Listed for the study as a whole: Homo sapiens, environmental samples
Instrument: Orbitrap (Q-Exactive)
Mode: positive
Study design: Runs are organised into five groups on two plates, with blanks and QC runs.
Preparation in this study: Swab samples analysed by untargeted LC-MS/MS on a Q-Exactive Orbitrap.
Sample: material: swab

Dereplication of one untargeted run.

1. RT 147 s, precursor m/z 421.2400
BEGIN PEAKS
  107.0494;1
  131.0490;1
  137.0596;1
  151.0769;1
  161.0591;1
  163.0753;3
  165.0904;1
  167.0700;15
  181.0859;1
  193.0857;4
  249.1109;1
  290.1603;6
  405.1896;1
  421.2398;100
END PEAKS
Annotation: Ion C18H38NaO9+, likely [M+Na]+ of C18H38O9; structure open. Likely class: Organooxygen compounds. This ion alone may not settle the call.
Peak assignments: 107.0494: C7H7O+ | 131.0490: C9H7O+ | 137.0596: C8H9O2+ | 161.0591: C10H9O2+ | 163.0753: C10H11O2+ | 165.0904: C10H13O2+ | 167.0700: C9H11O3+ | 181.0859: C10H13O3+ | 193.0857: C11H13O3+ | 421.2398: C18H38NaO9+ precursor

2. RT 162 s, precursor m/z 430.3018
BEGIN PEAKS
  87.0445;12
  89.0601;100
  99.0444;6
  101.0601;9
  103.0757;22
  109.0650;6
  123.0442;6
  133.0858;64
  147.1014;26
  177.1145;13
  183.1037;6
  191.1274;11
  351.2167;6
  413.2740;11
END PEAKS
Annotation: Ion C19H44NO9+, likely [M+NH4]+ of C19H40O9; structure open.
Peak assignments: 87.0445: C4H7O2+ | 89.0601: C4H9O2+ | 99.0444: C5H7O2+ | 101.0601: C5H9O2+ | 103.0757: C5H11O2+ | 109.0650: C7H9O+ | 123.0442: C7H7O2+ | 133.0858: C6H13O3+ | 147.1014: C7H15O3+ | 177.1145: C11H15NO+• | 191.1274: C9H19O4+ | 413.2740: C19H41O9+ (NH3 lost)

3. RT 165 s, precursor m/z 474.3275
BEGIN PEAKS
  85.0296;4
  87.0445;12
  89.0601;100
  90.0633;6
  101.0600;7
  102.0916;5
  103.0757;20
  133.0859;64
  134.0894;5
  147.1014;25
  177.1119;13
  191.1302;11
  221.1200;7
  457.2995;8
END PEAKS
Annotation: Ion C21H48NO10+, likely [M+NH4]+ of C21H44O10; structure open.
Structure candidates for C21H44O10 [M+NH4]+, most likely first: CCOCCOCCOCCOCCOCCOCCOCCOCCOCCOC 12% | none of these 88%
Peak assignments: 87.0445: C4H7O2+ | 89.0601: C4H9O2+ | 101.0600: C5H9O2+ | 103.0757: C5H11O2+ | 133.0859: C6H13O3+ | 147.1014: C7H15O3+ | 177.1119: C8H17O4+ | 191.1302: C12H17NO+• | 457.2995: C21H45O10+ (NH3 lost)

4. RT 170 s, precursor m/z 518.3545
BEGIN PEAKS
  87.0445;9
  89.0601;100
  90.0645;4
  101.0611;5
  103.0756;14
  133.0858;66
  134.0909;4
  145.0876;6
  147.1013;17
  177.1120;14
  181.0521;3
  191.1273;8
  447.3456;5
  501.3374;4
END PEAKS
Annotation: Ion C23H52NO11+, likely [M+NH4]+ of C23H48O11; structure open.
Peak assignments: 87.0445: C4H7O2+ | 89.0601: C4H9O2+ | 103.0756: C5H11O2+ | 133.0858: C6H13O3+ | 147.1013: C7H15O3+ | 177.1120: C8H17O4+ | 191.1273: C9H19O4+

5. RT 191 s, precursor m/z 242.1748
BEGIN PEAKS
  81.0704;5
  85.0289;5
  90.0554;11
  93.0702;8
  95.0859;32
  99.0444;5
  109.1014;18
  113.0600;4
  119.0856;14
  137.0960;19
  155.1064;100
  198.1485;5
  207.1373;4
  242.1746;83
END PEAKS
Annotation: Ion formula C13H24NO3+; adduct and structure open.
Peak assignments: 81.0704: C6H9+ | 85.0289: C4H5O2+ | 93.0702: C7H9+ | 95.0859: C7H11+ | 99.0444: C5H7O2+ | 109.1014: C8H13+ | 113.0600: C6H9O2+ | 119.0856: C9H11+ | 137.0960: C9H13O+ | 155.1064: C9H15O2+ (C4H9NO lost) | 198.1485: C11H20NO2+ (C2H4O lost) | 207.1373: C13H19O2+ (H2O + NH3 lost) | 242.1746: C13H24NO3+ precursor

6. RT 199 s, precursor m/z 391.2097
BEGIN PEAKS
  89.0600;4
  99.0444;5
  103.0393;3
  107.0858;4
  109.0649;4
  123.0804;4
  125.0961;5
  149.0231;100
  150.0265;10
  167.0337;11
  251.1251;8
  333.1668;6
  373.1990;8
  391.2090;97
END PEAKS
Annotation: Unassigned.

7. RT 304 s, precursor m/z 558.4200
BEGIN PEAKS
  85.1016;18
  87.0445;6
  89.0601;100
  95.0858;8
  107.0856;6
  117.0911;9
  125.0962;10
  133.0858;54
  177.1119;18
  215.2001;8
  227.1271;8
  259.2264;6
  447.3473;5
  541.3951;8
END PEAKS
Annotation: Ion C27H60NO10+, likely [M+NH4]+ of C27H56O10; structure open. Likely class: Organooxygen compounds.
Structure candidates for C27H56O10 [M+NH4]+, most likely first: CCCCCCCCCOCCOCCOCCOCCOCCOCCOCCOCCOCCO 19% | none of these 81%
Peak assignments: 85.1016: C6H13+ | 87.0445: C4H7O2+ | 89.0601: C4H9O2+ | 95.0858: C7H11+ | 107.0856: C8H11+ | 117.0911: C6H13O2+ | 133.0858: C6H13O3+ | 177.1119: C8H17O4+ | 215.2001: C13H27O2+ | 227.1271: C12H19O4+ | 259.2264: C15H31O3+ | 541.3951: C27H57O10+ (NH3 lost)

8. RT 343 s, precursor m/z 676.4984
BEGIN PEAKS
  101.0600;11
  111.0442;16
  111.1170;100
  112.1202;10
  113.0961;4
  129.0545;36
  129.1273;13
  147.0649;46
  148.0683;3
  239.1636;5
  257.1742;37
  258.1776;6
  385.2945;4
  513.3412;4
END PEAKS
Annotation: Ion C36H70NO10+, likely [M+NH4]+ of C36H66O10; structure open.
Peak assignments: 101.0600: C5H9O2+ | 111.0442: C6H7O2+ | 111.1170: C8H15+ | 129.0545: C6H9O3+ | 129.1273: C8H17O+ | 147.0649: C6H11O4+ | 239.1636: C14H23O3+ | 257.1742: C14H25O4+ | 385.2945: C22H41O5+

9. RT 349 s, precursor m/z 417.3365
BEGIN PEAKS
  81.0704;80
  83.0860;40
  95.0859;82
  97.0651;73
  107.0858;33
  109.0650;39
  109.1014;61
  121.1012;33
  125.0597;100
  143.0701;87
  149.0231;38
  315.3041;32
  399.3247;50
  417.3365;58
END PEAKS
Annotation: Ion formula C27H45O3+; adduct and structure open.
Peak assignments: 81.0704: C6H9+ | 83.0860: C6H11+ | 95.0859: C7H11+ | 97.0651: C6H9O+ | 107.0858: C8H11+ | 109.0650: C7H9O+ | 109.1014: C8H13+ | 121.1012: C9H13+ | 125.0597: C7H9O2+ | 143.0701: C7H11O3+ | 149.0231: C8H5O3+ | 315.3041: C23H39+ | 399.3247: C27H43O2+ (H2O lost) | 417.3365: C27H45O3+ precursor

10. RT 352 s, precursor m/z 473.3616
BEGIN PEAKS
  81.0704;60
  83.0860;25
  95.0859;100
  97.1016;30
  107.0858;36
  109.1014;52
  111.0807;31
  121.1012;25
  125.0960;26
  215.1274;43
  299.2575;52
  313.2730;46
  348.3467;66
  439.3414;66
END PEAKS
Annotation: Ion formula C30H49O4+; adduct and structure open.
Peak assignments: 81.0704: C6H9+ | 83.0860: C6H11+ | 95.0859: C7H11+ | 97.1016: C7H13+ | 107.0858: C8H11+ | 109.1014: C8H13+ | 111.0807: C7H11O+ | 121.1012: C9H13+ | 215.1274: C11H19O4+ | 299.2575: C18H35O3+ | 313.2730: C19H37O3+

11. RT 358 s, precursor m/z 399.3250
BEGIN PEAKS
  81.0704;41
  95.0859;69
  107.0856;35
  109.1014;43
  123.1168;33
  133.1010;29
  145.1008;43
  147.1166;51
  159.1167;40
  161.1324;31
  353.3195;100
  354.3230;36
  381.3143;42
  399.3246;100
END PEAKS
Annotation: Ion formula C27H43O2+; adduct and structure open.
Peak assignments: 81.0704: C6H9+ | 95.0859: C7H11+ | 107.0856: C8H11+ | 109.1014: C8H13+ | 123.1168: C9H15+ | 133.1010: C10H13+ | 145.1008: C11H13+ | 147.1166: C11H15+ | 159.1167: C12H15+ | 161.1324: C12H17+ | 353.3195: C26H41+ (CH2O2 lost) | 381.3143: C27H41O+ (H2O lost) | 399.3246: C27H43O2+ precursor

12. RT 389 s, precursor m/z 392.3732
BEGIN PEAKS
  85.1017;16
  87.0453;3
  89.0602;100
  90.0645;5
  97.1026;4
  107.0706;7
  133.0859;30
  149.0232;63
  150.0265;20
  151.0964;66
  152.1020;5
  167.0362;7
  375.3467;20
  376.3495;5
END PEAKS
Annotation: Ion C22H50NO4+, likely [M+NH4]+ of C22H46O4; structure open.
Structure candidates for C22H46O4 [M+NH4]+, most likely first: 2-[2-(2-hexadecoxyethoxy)ethoxy]ethanol, CCCCCCCCCCCCCCCCOCCOCCOCCO 52% | 2-[2-[2-(2-hexyldecoxy)ethoxy]ethoxy]ethanol, CCCCCCCCC(CCCCCC)COCCOCCOCCO 4% | CC(C)CCCCCCCCCCCCCOCCOCCOCCO (in silico) 3% | none of these 41%
Peak assignments: 85.1017: C6H13+ | 107.0706: C4H11O3+ | 151.0964: C6H15O4+ | 375.3467: C22H47O4+ (NH3 lost)
